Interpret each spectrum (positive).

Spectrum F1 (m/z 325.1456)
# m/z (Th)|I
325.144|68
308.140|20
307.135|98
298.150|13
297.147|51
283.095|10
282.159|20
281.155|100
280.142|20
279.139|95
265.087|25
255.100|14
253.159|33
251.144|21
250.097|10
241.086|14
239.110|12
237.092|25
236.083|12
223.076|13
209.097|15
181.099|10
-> Composition C20H21O4+; not identified further. Estimated probability 0.99. Observed at 10.3 min.
Peak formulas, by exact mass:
209.097: C15H13O+
223.076: C15H11O2+
236.083: C16H12O2+•
237.092: C16H13O2+ (C4H8O2 lost)
241.086: C15H13O3+ (C5H8O lost)
251.144: C18H19O+ (C2H2O3 lost)
253.159: C18H21O+ (C2O3 lost)
265.087: C17H13O3+ (C3H8O lost)
279.139: C19H19O2+ (CH2O2 lost)
281.155: C19H21O2+ (CO2 lost)
307.135: C20H19O3+ (H2O lost)
325.144: C20H21O4+ (precursor)

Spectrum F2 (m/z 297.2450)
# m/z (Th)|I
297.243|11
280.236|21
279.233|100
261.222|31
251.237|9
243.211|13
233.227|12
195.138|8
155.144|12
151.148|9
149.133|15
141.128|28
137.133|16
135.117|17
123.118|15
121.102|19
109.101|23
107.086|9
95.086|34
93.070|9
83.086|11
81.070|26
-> Composition C18H33O3+; not identified further. Estimated probability 1.00. Observed at 10.3 min.
Peak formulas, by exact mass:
81.070: C6H9+
83.086: C6H11+
93.070: C7H9+
95.086: C7H11+
107.086: C8H11+
109.101: C8H13+
121.102: C9H13+
123.118: C9H15+
135.117: C10H15+
137.133: C10H17+
141.128: C9H17O+
149.133: C11H17+
151.148: C11H19+
155.144: C10H19O+
195.138: C12H19O2+
233.227: C17H29+ (CH2O2 + H2O lost)
243.211: C18H27+ (3 H2O lost)
251.237: C17H31O+ (CH2O2 lost)
261.222: C18H29O+ (2 H2O lost)
279.233: C18H31O2+ (H2O lost)
297.243: C18H33O3+ (precursor)

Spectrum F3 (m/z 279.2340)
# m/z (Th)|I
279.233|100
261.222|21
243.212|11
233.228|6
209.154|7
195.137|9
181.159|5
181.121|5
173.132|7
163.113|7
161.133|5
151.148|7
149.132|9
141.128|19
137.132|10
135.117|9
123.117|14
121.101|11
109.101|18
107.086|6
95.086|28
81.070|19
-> Composition C18H31O2+; not identified further. Estimated probability 1.00. Observed at 10.3 min.
Peak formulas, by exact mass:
81.070: C6H9+
95.086: C7H11+
107.086: C8H11+
109.101: C8H13+
121.101: C9H13+
123.117: C9H15+
135.117: C10H15+
137.132: C10H17+
141.128: C9H17O+
149.132: C11H17+
151.148: C11H19+
161.133: C12H17+
163.113: C11H15O+
181.159: C12H21O+ (C6H10O lost)
195.137: C12H19O2+ (C6H12 lost)
209.154: C13H21O2+ (C5H10 lost)
233.228: C17H29+ (CH2O2 lost)
243.212: C18H27+ (2 H2O lost)
261.222: C18H29O+ (H2O lost)
279.233: C18H31O2+ (precursor)

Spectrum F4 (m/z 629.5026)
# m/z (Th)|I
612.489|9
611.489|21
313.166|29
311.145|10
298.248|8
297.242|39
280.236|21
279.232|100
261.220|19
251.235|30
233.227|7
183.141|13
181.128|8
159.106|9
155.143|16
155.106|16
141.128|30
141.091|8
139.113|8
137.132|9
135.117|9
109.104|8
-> Composition C36H69O8+; not identified further. Estimated probability 0.97. Observed at 10.4 min.
Peak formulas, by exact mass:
135.117: C10H15+
137.132: C10H17+
139.113: C9H15O+
141.091: C8H13O2+
141.128: C9H17O+
155.106: C9H15O2+
155.143: C10H19O+
233.227: C17H29+
279.232: C18H31O2+
297.242: C18H33O3+
313.166: C16H25O6+
611.489: C36H67O7+ (H2O lost)

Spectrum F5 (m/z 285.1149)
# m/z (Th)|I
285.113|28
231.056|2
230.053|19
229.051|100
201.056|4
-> C17H17O4+; most likely C17H16O4 as [M+H]+. No structure assigned. Estimated probability 0.97. Observed at 10.5 min.
Peak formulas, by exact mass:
229.051: C13H9O4+ (C4H8 lost)
285.113: C17H17O4+ (precursor)

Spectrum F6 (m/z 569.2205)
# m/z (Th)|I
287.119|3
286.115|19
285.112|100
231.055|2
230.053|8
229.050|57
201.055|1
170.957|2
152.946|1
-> Composition C34H33O8+; not identified further. Estimated probability 0.99. Observed at 10.6 min.
Peak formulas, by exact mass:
229.050: C13H9O4+
285.112: C17H17O4+

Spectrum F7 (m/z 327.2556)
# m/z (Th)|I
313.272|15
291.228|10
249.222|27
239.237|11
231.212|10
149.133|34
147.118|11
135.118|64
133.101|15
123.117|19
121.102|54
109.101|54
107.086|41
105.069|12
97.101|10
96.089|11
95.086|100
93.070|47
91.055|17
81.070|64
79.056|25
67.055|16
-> C19H35O4+; most likely C19H34O4 as [M+H]+. No structure assigned. Class: Fatty Acyls. Estimated probability 0.82. Observed at 10.6 min.
Peak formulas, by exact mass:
67.055: C5H7+
81.070: C6H9+
91.055: C7H7+
93.070: C7H9+
95.086: C7H11+
97.101: C7H13+
107.086: C8H11+
109.101: C8H13+
121.102: C9H13+
123.117: C9H15+
133.101: C10H13+
135.118: C10H15+
147.118: C11H15+
149.133: C11H17+
231.212: C17H27+ (C2H8O4 lost)
239.237: C16H31O+ (C3H4O3 lost)
249.222: C17H29O+ (C2H6O3 lost)
Possible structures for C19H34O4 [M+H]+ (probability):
0.30 Avocadyne Acetate, C#CCCCCCCCCCCCC(O)CC(O)COC(C)=O
0.05 1,2-dihydroxyheptadec-16-yn-4-yl acetate, C#CCCCCCCCCCCCC(CC(O)CO)OC(C)=O
0.65 none of these

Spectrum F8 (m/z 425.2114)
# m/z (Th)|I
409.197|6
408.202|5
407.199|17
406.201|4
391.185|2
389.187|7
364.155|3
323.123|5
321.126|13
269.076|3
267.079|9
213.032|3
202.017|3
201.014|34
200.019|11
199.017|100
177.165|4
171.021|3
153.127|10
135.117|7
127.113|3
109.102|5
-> C23H34ClO5+; most likely C23H33ClO5 as [M+H]+. No structure assigned. Estimated probability 0.97. Observed at 10.7 min.
Peak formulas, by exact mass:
109.102: C8H13+
135.117: C10H15+
153.127: C10H17O+
177.165: C13H21+
199.017: C9H8ClO3+
267.079: C14H16ClO3+
321.126: C18H22ClO3+
389.187: C23H30ClO3+ (2 H2O lost)
407.199: C23H32ClO4+ (H2O lost)
Possible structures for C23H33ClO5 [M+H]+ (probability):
0.23 Chlorocylindrocarpol, CC(=CCc1c(O)c(Cl)c(C)c(C=O)c1O)CCC=C(C)CCC(O)C(C)(C)O
0.77 none of these

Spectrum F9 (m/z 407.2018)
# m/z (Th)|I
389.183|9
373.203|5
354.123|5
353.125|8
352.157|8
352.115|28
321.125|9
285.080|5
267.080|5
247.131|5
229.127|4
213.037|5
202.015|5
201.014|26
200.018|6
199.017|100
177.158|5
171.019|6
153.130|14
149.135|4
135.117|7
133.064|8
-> Composition C23H32ClO4+; not identified further. This ion alone may not settle the call. Estimated probability 0.92. Observed at 10.8 min.
Peak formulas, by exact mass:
135.117: C10H15+
199.017: C9H8ClO3+
267.080: C14H16ClO3+
321.125: C18H22ClO3+ (C5H10O lost)

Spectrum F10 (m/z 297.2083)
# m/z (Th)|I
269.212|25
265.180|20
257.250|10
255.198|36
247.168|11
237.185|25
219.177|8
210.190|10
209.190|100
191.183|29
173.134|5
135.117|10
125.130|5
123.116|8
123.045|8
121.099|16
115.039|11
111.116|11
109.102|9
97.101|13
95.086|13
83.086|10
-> Composition C17H29O4+; not identified further. Estimated probability 0.98. Observed at 10.9 min.
Peak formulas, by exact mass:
83.086: C6H11+
95.086: C7H11+
97.101: C7H13+
111.116: C8H15+
115.039: C5H7O3+
123.045: C7H7O2+
135.117: C10H15+
209.190: C14H25O+ (C3H4O3 lost)
237.185: C15H25O2+ (C2H4O2 lost)
265.180: C16H25O3+ (CH4O lost)
269.212: C16H29O3+ (CO lost)

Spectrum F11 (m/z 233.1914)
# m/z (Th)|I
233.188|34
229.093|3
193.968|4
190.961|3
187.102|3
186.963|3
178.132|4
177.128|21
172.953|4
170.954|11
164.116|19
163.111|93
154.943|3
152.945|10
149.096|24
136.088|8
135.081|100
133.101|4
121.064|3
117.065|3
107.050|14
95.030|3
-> Composition C16H25O+; not identified further. Estimated probability 1.00. Observed at 11.2 min.
Peak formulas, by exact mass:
107.050: C7H7O+
135.081: C9H11O+ (C7H14 lost)
149.096: C10H13O+ (C6H12 lost)
163.111: C11H15O+ (C5H10 lost)
177.128: C12H17O+ (C4H8 lost)
233.188: C16H25O+ (precursor)

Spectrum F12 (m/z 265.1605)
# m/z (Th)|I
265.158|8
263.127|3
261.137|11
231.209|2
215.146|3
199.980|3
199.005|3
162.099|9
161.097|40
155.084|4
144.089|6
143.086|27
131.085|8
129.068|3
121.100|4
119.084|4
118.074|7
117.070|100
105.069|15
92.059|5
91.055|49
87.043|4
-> Composition C19H21O+; not identified further. Estimated probability 1.00. Observed at 11.3 min.
Peak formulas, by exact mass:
91.055: C7H7+
105.069: C8H9+
117.070: C9H9+
131.085: C10H11+
143.086: C11H11+
161.097: C11H13O+
265.158: C19H21O+ (precursor)
Possible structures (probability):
0.16 DAH-3-Keto-4-en, O=C(C=CCCc1ccccc1)CCc1ccccc1 as [M+H]+
0.03 5-hydroxy-1,7-diphenylheptan-3-one, O=C(CCc1ccccc1)CC(O)CCc1ccccc1 as [M+H-H2O]+
0.81 none of these

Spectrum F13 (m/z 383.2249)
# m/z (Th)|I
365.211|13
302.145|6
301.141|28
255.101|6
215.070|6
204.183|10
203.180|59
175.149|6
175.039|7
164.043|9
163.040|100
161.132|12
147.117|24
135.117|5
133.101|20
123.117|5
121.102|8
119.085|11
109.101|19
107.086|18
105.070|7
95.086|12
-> [M+H]+, C24H30O4, C=C1CCC2C(C)(C)C(O)CCC2(C)C1COc1ccc2ccc(=O)oc2c1, 7-[(6-hydroxy-5,5,8a-trimethyl-2-methylidene-3,4,4a,6,7,8-hexahydro-1H-naphthalen-1-yl)methoxy]chromen-2-one [level 2] Stereochemistry is not determined. Class: Coumarins and derivatives. Observed at 11.5 min.
Peak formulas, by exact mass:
95.086: C7H11+
105.070: C8H9+
107.086: C8H11+
109.101: C8H13+
119.085: C9H11+
121.102: C9H13+
123.117: C9H15+
133.101: C10H13+
135.117: C10H15+
147.117: C11H15+
161.132: C12H17+
163.040: C9H7O3+
175.039: C10H7O3+
175.149: C13H19+
203.180: C15H23+
215.070: C13H11O3+
255.101: C16H15O3+
365.211: C24H29O3+ (H2O lost)

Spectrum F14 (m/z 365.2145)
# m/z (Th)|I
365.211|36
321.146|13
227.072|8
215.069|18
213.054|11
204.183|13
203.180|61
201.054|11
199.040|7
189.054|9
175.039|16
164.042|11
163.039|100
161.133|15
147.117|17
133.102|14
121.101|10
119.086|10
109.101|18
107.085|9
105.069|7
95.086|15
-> Composition C24H29O3+; not identified further. Class: Coumarins and derivatives. Estimated probability 1.00. Observed at 11.5 min.
Peak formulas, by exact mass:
95.086: C7H11+
107.085: C8H11+
109.101: C8H13+
119.086: C9H11+
121.101: C9H13+
133.102: C10H13+
147.117: C11H15+
161.133: C12H17+
163.039: C9H7O3+
175.039: C10H7O3+
189.054: C11H9O3+
199.040: C12H7O3+
201.054: C12H9O3+
203.180: C15H23+
227.072: C14H11O3+
365.211: C24H29O3+ (precursor)

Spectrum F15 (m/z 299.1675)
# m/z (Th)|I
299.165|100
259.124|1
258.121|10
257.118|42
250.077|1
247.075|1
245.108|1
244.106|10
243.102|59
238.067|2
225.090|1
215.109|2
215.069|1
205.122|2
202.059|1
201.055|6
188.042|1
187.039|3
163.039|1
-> C19H23O3+; most likely C19H22O3 as [M+H]+. No structure assigned. Estimated probability 0.99. Observed at 11.6 min.
Peak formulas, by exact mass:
187.039: C11H7O3+
201.055: C12H9O3+ (C7H14 lost)
243.102: C15H15O3+ (C4H8 lost)
257.118: C16H17O3+ (C3H6 lost)
299.165: C19H23O3+ (precursor)
Possible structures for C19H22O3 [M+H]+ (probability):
0.13 C=CC(C)(C)c1cc2cc(CC=C(C)C)c(O)cc2oc1=O
0.87 none of these

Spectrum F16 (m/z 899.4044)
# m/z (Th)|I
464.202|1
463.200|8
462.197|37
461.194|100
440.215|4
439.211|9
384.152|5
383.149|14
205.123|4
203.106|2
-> Composition C52H60NaO12+; not identified further. Class: Isoflavonoids. Estimated probability 0.94. Observed at 11.6 min.
Peak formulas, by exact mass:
205.123: C13H17O2+
461.194: C26H30NaO6+

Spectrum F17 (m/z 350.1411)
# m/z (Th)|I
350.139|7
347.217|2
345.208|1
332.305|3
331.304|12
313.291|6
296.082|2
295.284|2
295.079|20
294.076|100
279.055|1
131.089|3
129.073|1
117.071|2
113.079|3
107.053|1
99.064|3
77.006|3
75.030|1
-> Composition C21H20NO4+; not identified further. Estimated probability 0.91. Observed at 11.7 min.
Peak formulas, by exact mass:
294.076: C17H12NO4+ (C4H8 lost)
350.139: C21H20NO4+ (precursor)

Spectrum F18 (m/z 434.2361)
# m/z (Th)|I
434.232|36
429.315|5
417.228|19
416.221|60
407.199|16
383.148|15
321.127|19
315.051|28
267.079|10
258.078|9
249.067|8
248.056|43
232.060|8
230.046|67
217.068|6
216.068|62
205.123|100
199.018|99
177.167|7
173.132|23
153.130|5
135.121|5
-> C27H32NO4+; most likely C27H31NO4 as [M+H]+. No structure assigned. Estimated probability 0.92. Observed at 12.2 min.
Peak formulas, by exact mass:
173.132: C13H17+
205.123: C13H17O2+
230.046: C12H8NO4+
232.060: C12H10NO4+
258.078: C14H12NO4+
321.127: C24H17O+
416.221: C27H30NO3+ (H2O lost)
434.232: C27H32NO4+ (precursor)
Possible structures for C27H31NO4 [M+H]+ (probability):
0.38 Ilicicolin H, CC=CC1C(C(=O)c2c(O)ncc(-c3ccc(O)cc3)c2O)C=C(C)C2CCC(C)CC21
0.12 CC1CCC2C(C=CC(C)C2(C)C=CC(=O)c2c(O)c(-c3ccc(O)cc3)c[nH]c2=O)C1
0.06 CC=CC=CCC(C)CCC=C(C)C=CC(=O)c1c(O)c(-c2ccc(O)cc2)c[nH]c1=O
0.44 none of these

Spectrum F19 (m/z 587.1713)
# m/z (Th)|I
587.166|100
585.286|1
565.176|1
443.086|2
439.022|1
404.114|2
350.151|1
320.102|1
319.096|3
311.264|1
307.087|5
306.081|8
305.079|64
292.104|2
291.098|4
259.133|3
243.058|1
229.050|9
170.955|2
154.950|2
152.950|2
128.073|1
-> Composition C34H28NaO8+; not identified further. Estimated probability 0.93. Observed at 12.7 min.
Peak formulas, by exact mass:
229.050: C13H9O4+
259.133: C16H19O3+
291.098: C17H16NaO3+
305.079: C17H14NaO4+
587.166: C34H28NaO8+ (precursor)

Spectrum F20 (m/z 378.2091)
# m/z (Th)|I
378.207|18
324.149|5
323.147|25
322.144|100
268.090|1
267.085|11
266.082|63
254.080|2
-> C24H28NO3+; most likely C24H27NO3 as [M+H]+. No structure assigned. Class: Quinolines and derivatives. Estimated probability 0.96. Observed at 13.2 min.
Peak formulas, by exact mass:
266.082: C16H12NO3+
322.144: C20H20NO3+ (C4H8 lost)
378.207: C24H28NO3+ (precursor)

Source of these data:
Acquired on: Maxis II HD Bruker q-TOF
Study design: A spectral library dataset of NIH natural products plate 15 acquired with different MS/MS precursor filtering (isolation) windows from 0.5 to 10 Da. The design tests how window width affects acquisition; blanks are included.
Material: NIH natural products library plate 15
Method: filtering window 10 Da
Dataset: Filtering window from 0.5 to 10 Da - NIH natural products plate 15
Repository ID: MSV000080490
